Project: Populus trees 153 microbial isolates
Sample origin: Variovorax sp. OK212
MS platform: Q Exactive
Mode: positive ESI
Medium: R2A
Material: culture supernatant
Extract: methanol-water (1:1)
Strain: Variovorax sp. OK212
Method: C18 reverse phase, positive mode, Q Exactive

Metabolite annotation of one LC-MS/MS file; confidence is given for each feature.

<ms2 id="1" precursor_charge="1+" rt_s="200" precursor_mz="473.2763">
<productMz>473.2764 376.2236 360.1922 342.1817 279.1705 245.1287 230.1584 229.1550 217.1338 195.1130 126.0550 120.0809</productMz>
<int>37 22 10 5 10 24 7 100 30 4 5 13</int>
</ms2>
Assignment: Likely formula C25H36N4O5 ([M+H]+, ion C25H37N4O5+).
Fragment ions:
m/z 473.2764 precursor
m/z 376.2236 C20H30N3O4+ (loss of C5H7NO)
m/z 360.1922 C19H26N3O4+
m/z 342.1817 C19H24N3O3+
m/z 279.1705 C15H23N2O3+
m/z 245.1287 C14H17N2O2+
m/z 229.1550 C11H21N2O3+
m/z 217.1338 C13H17N2O+
m/z 195.1130 C10H15N2O2+
m/z 126.0550 C6H8NO2+
m/z 120.0809 C8H10N+
Ranked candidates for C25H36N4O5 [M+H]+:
19% CCC(C)C(NC(=O)C1CCCN1C(=O)C(Cc1ccccc1)NC(=O)C1CCCN1)C(=O)O (in silico)
3% CC(C)CC(NC(=O)C1CCCN1C(=O)C(Cc1ccccc1)NC(=O)C1CCCN1)C(=O)O (in silico)
78% not listed

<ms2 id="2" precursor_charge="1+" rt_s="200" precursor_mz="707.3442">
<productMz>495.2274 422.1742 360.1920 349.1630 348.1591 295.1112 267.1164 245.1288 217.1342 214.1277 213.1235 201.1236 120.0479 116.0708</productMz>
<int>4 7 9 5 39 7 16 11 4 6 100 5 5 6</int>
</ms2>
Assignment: Likely formula C33H50N6O9S ([M+H]+, ion C33H51N6O9S+).
Fragment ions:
m/z 422.1742 C20H28N3O5S+
m/z 245.1288 C14H17N2O2+
m/z 217.1342 C13H17N2O+
m/z 213.1235 C10H17N2O3+
m/z 201.1236 C9H17N2O3+
m/z 120.0479 C4H10NOS+
m/z 116.0708 C5H10NO2+
Ranked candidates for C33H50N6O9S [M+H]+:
11% CC(C)C(NC(=O)C(N)C(C)O)C(=O)NC(CCS(C)=O)C(=O)NC(Cc1ccccc1)C(=O)N1CCCC1C(=O)N1CCCC1C(=O)O (in silico)
89% not listed

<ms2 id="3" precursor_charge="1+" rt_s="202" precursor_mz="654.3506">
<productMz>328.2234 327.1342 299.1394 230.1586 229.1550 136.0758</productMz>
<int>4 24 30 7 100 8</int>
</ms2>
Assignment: Ion formula C34H48N5O8+; adduct and structure open.
Fragment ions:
m/z 328.2234 C16H30N3O4+
m/z 327.1342 C18H19N2O4+
m/z 299.1394 C17H19N2O3+
m/z 229.1550 C11H21N2O3+
m/z 136.0758 C8H10NO+

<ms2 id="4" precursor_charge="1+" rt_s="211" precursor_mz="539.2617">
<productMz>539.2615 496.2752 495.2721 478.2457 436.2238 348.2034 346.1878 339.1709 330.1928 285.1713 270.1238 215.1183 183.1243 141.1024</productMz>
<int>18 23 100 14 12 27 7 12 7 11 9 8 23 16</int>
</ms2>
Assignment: Likely formula C27H34N6O6 ([M+H]+, ion C27H35N6O6+). Likely class: Carboxylic acids and derivatives.
Fragment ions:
m/z 539.2615 precursor
m/z 495.2721 C26H35N6O4+ (loss of CO2)
m/z 478.2457 C26H32N5O4+ (loss of CH3NO2)
m/z 436.2238 C25H30N3O4+
m/z 348.2034 C17H26N5O3+
m/z 346.1878 C17H24N5O3+
m/z 339.1709 C20H23N2O3+
m/z 330.1928 C17H24N5O2+
m/z 285.1713 C16H21N4O+
m/z 270.1238 C15H16N3O2+
m/z 215.1183 C13H15N2O+
m/z 183.1243 C8H15N4O+
m/z 141.1024 C7H13N2O+

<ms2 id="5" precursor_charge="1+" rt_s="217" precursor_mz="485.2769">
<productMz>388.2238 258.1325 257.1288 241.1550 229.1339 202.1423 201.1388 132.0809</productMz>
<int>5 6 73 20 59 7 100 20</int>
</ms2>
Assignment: Likely formula C26H36N4O5 ([M+H]+, ion C26H37N4O5+).
Fragment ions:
m/z 388.2238 C21H30N3O4+ (loss of C5H7NO)
m/z 257.1288 C15H17N2O2+
m/z 241.1550 C12H21N2O3+
m/z 229.1339 C14H17N2O+
m/z 201.1388 C13H17N2+
m/z 132.0809 C9H10N+

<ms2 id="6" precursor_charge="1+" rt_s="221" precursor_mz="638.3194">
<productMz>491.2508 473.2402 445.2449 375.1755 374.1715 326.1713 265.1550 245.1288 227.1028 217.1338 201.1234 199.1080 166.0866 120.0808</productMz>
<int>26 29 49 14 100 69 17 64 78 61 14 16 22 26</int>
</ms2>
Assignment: Likely formula C33H43N5O8 ([M+H]+, ion C33H44N5O8+).
Fragment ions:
m/z 491.2508 C24H35N4O7+
m/z 473.2402 C24H33N4O6+
m/z 445.2449 C23H33N4O5+
m/z 374.1715 C19H24N3O5+
m/z 326.1713 C15H24N3O5+
m/z 265.1550 C14H21N2O3+
m/z 245.1288 C14H17N2O2+
m/z 227.1028 C10H15N2O4+
m/z 217.1338 C13H17N2O+
m/z 201.1234 C9H17N2O3+
m/z 199.1080 C9H15N2O3+
m/z 166.0866 C9H12NO2+
m/z 120.0808 C8H10N+
Ranked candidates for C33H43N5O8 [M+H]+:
22% CC(C)C(NC(=O)C(CCC(=O)O)NC(=O)C1CCCN1C(=O)C(N)Cc1ccccc1)C(=O)NC(Cc1ccccc1)C(=O)O (in silico)
78% not listed

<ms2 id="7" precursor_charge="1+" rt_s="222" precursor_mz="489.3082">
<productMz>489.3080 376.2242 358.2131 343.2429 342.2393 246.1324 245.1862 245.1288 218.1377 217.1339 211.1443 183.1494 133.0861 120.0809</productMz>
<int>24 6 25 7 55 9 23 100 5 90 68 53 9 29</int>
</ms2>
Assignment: Likely formula C26H40N4O5 ([M+H]+, ion C26H41N4O5+).
Fragment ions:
m/z 489.3080 precursor
m/z 376.2242 C20H30N3O4+
m/z 358.2131 C20H28N3O3+
m/z 342.2393 C17H32N3O4+
m/z 245.1862 C12H25N2O3+
m/z 245.1288 C14H17N2O2+
m/z 217.1339 C13H17N2O+
m/z 211.1443 C11H19N2O2+
m/z 183.1494 C10H19N2O+
m/z 120.0809 C8H10N+

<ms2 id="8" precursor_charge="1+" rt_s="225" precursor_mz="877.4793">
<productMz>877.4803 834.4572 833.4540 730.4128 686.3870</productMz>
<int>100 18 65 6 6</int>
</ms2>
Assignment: Likely formula C43H66N8O10 ([M+Na]+, ion C43H66N8NaO10+).

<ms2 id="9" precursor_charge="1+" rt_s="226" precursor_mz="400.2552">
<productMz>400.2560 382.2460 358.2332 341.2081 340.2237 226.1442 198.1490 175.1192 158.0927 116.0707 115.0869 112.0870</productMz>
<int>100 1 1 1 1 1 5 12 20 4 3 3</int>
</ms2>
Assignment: Likely formula C18H33N5O5 ([M+H]+, ion C18H34N5O5+).
Fragment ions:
m/z 400.2560 precursor
m/z 382.2460 C18H32N5O4+ (loss of H2O)
m/z 358.2332 C17H32N3O5+ (loss of CH2N2)
m/z 341.2081 C17H29N2O5+ (loss of CH5N3)
m/z 340.2237 C17H30N3O4+ (loss of CH4N2O)
m/z 226.1442 C12H20NO3+
m/z 198.1490 C11H20NO2+
m/z 175.1192 C6H15N4O2+
m/z 158.0927 C6H12N3O2+
m/z 116.0707 C5H10NO2+
m/z 115.0869 C5H11N2O+
m/z 112.0870 C5H10N3+

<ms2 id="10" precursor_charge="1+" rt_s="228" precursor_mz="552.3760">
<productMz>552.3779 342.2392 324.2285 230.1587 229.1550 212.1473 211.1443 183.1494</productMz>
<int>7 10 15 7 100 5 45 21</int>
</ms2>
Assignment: Likely formula C28H49N5O6 ([M+H]+, ion C28H50N5O6+).
Fragment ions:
m/z 552.3779 precursor
m/z 342.2392 C17H32N3O4+
m/z 324.2285 C17H30N3O3+
m/z 229.1550 C11H21N2O3+
m/z 211.1443 C11H19N2O2+
m/z 183.1494 C10H19N2O+
Ranked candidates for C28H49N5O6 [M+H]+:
33% CC(C)CC(N)C(=O)N1CCCC1C(=O)NC(CC(C)C)C(=O)N1CCCC1C(=O)NC(CC(C)C)C(=O)O
10% CCC(C)C(N)C(=O)N1CCCC1C(=O)NC(C(=O)N1CCCC1C(=O)NC(C(=O)O)C(C)CC)C(C)CC (in silico)
57% not listed

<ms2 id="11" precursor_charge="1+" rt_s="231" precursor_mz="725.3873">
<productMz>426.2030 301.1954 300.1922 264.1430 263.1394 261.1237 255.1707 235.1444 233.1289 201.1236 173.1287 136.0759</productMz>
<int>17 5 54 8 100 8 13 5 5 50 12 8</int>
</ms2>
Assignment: Likely formula C37H52N6O9 ([M+H]+, ion C37H53N6O9+). Likely class: Carboxylic acids and derivatives.
Fragment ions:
m/z 426.2030 C23H28N3O5+
m/z 300.1922 C14H26N3O4+
m/z 263.1394 C14H19N2O3+
m/z 261.1237 C14H17N2O3+
m/z 255.1707 C13H23N2O3+
m/z 235.1444 C13H19N2O2+
m/z 233.1289 C13H17N2O2+
m/z 201.1236 C9H17N2O3+
m/z 173.1287 C8H17N2O2+
m/z 136.0759 C8H10NO+
Ranked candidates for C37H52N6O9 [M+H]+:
10% CC(C)CC(NC(=O)C(N)CO)C(=O)NC(C(=O)NC(Cc1ccc(O)cc1)C(=O)N1CCCC1C(=O)NC(Cc1ccccc1)C(=O)O)C(C)C (in silico)
90% not listed

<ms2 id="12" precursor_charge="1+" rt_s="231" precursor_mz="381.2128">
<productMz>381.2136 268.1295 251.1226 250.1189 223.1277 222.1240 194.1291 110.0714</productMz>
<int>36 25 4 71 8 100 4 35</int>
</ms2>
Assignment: Likely formula C18H28N4O5 ([M+H]+, ion C18H29N4O5+). Likely class: Carboxylic acids and derivatives.
Fragment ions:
m/z 381.2136 precursor
m/z 268.1295 C12H18N3O4+
m/z 250.1189 C12H16N3O3+
m/z 222.1240 C11H16N3O2+
m/z 194.1291 C10H16N3O+
m/z 110.0714 C5H8N3+

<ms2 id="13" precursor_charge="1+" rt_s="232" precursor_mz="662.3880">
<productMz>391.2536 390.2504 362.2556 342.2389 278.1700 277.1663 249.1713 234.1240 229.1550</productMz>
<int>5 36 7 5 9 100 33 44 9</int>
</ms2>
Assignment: Unknown.

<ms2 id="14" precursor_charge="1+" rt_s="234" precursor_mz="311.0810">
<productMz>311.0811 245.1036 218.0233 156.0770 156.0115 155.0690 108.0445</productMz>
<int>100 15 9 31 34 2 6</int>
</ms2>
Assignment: [M+H]+ of Sulfadimethoxine (C12H14N4O4S); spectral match. COc1cc(NS(=O)(=O)c2ccc(N)cc2)nc(OC)n1.
Fragment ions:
m/z 311.0811 precursor
m/z 245.1036 C12H13N4O2+ (loss of H2O2S)
m/z 218.0233 C6H8N3O4S+ (piece *S(=O)(=O)Nc1cc(OC)nc(OC)n1)
m/z 156.0770 C6H10N3O2+ (piece *Nc1cc(OC)nc(OC)n1)
m/z 156.0115 C6H6NO2S+ (piece *S(=O)(=O)c1ccc(N)cc1)
m/z 108.0445 C6H6NO+

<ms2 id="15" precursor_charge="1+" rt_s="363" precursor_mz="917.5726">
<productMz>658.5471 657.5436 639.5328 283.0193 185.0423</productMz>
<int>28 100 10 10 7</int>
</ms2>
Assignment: Not annotated.

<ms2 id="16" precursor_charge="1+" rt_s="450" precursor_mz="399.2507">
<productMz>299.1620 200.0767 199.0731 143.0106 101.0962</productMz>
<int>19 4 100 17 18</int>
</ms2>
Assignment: C18H39O7P, [M+H]+: Tri(butoxyethyl)phosphate or an isomer (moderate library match). C(COP(=O)(OCCOCCCC)OCCOCCCC)OCCCC.
Fragment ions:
m/z 299.1620 C12H28O6P+
m/z 199.0731 C6H16O5P+
m/z 143.0106 C2H8O5P+

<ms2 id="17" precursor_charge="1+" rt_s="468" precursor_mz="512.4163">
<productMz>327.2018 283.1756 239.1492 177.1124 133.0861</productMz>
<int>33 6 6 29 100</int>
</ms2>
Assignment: Likely formula C26H54O8 ([M+NH4]+, ion C26H58NO8+).
Fragment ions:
m/z 327.2018 C14H31O8+
m/z 283.1756 C12H27O7+
m/z 239.1492 C10H23O6+
m/z 177.1124 C8H17O4+
m/z 133.0861 C6H13O3+
Ranked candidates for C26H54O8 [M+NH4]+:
38% Dodecylheptaglycol, CCCCCCCCCCCCOCCOCCOCCOCCOCCOCCOCCO
4% CCCCCCCCCCC(C)OCCOCCOCCOCCOCCOCCOCCO (in silico)
4% CCCCCCCC(CCCC)OCCOCCOCCOCCOCCOCCOCCO
54% not listed

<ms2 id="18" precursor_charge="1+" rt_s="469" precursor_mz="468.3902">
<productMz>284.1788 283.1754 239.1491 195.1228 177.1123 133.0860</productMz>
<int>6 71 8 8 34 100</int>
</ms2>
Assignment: Likely formula C24H50O7 ([M+NH4]+, ion C24H54NO7+).
Fragment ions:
m/z 283.1754 C12H27O7+
m/z 239.1491 C10H23O6+
m/z 195.1228 C8H19O5+
Ranked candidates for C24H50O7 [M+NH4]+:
30% Hexaethylene glycol monododecyl ether, CCCCCCCCCCCCOCCOCCOCCOCCOCCOCCO
7% CCCCCCCCCCC(C)OCCOCCOCCOCCOCCOCCO (in silico)
7% CC(C)CC(C)CC(CC(C)C)OCCOCCOCCOCCOCCOCCO
56% not listed

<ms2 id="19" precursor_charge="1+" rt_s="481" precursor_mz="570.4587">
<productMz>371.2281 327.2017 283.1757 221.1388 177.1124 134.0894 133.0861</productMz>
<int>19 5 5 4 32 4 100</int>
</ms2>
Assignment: Likely formula C29H60O9 ([M+NH4]+, ion C29H64NO9+).
Fragment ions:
m/z 371.2281 C16H35O9+
m/z 327.2017 C14H31O8+
m/z 283.1757 C12H27O7+
m/z 221.1388 C10H21O5+
m/z 177.1124 C8H17O4+
m/z 133.0861 C6H13O3+
Ranked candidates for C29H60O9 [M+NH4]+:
27% CCCCCCCCCCCC(C)OCCOCCOCCOCCOCCOCCOCCOCCO
18% CCCCCCCCCCCCCOCCOCCOCCOCCOCCOCCOCCOCCO
55% not listed

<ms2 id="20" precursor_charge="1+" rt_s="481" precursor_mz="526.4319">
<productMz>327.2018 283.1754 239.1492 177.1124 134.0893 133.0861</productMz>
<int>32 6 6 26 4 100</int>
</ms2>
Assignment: Likely formula C27H56O8 ([M+NH4]+, ion C27H60NO8+). Likely class: Organooxygen compounds.
Fragment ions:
m/z 327.2018 C14H31O8+
m/z 283.1754 C12H27O7+
m/z 239.1492 C10H23O6+
Ranked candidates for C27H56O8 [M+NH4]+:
17% CCCCCCCCCCCCCOCCOCCOCCOCCOCCOCCOCCO
9% CCCCCCCCCCCC(C)OCCOCCOCCOCCOCCOCCOCCO (in silico)
74% not listed

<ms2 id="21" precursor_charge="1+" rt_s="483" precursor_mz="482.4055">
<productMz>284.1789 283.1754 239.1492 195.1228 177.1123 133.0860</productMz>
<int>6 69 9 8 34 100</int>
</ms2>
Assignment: Likely formula C25H52O7 ([M+NH4]+, ion C25H56NO7+). Likely class: Organooxygen compounds.
Fragment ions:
m/z 283.1754 C12H27O7+
m/z 239.1492 C10H23O6+
m/z 195.1228 C8H19O5+
Ranked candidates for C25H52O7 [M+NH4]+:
24% CCCCCCCCCCCCCOCCOCCOCCOCCOCCOCCO
8% CCCCCCCCCCCC(C)OCCOCCOCCOCCOCCOCCO (in silico)
68% not listed

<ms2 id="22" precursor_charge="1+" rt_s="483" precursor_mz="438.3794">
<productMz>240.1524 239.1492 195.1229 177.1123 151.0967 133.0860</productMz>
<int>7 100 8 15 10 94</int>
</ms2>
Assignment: Likely formula C23H48O6 ([M+NH4]+, ion C23H52NO6+).
Fragment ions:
m/z 239.1492 C10H23O6+
m/z 195.1229 C8H19O5+
m/z 151.0967 C6H15O4+
Ranked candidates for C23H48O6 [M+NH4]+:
13% 2-[2-[2-[2-(2-tridecoxyethoxy)ethoxy]ethoxy]ethoxy]ethanol, CCCCCCCCCCCCCOCCOCCOCCOCCOCCO
12% CCCCCCCCCCCC(C)OCCOCCOCCOCCOCCO (in silico)
75% not listed

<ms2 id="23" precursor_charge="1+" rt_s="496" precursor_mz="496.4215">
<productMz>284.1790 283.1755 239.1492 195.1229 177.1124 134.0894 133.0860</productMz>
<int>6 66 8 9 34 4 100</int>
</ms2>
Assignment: Likely formula C26H54O7 ([M+NH4]+, ion C26H58NO7+). Likely class: Organooxygen compounds.
Fragment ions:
m/z 283.1755 C12H27O7+
m/z 239.1492 C10H23O6+
m/z 195.1229 C8H19O5+
Ranked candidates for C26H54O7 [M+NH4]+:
43% 3,6,9,12,15,18-Hexaoxadotriacontan-1-ol, CCCCCCCCCCCCCCOCCOCCOCCOCCOCCOCCO
7% CCCCCCCCCCCCC(C)OCCOCCOCCOCCOCCOCCO (in silico)
50% not listed

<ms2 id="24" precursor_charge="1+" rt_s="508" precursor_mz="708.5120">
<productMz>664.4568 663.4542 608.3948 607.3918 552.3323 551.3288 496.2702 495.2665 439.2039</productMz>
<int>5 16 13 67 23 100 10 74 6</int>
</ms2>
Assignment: Unassigned.

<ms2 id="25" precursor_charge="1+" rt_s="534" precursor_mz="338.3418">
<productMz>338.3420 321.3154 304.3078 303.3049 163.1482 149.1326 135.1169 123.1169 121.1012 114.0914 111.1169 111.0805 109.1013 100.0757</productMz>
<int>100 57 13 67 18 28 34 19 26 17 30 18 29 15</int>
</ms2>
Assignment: C22H43NO, seen as [M+H]+: FA 22:1 amide. Double-bond position and branching are not determined.
Fragment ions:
m/z 338.3420 precursor
m/z 321.3154 C22H41O+ (loss of NH3)
m/z 303.3049 C22H39+ (loss of H2O + NH3)
m/z 163.1482 C12H19+
m/z 149.1326 C11H17+
m/z 135.1169 C10H15+
m/z 123.1169 C9H15+
m/z 121.1012 C9H13+
m/z 114.0914 C6H12NO+
m/z 111.1169 C8H15+
m/z 109.1013 C8H13+
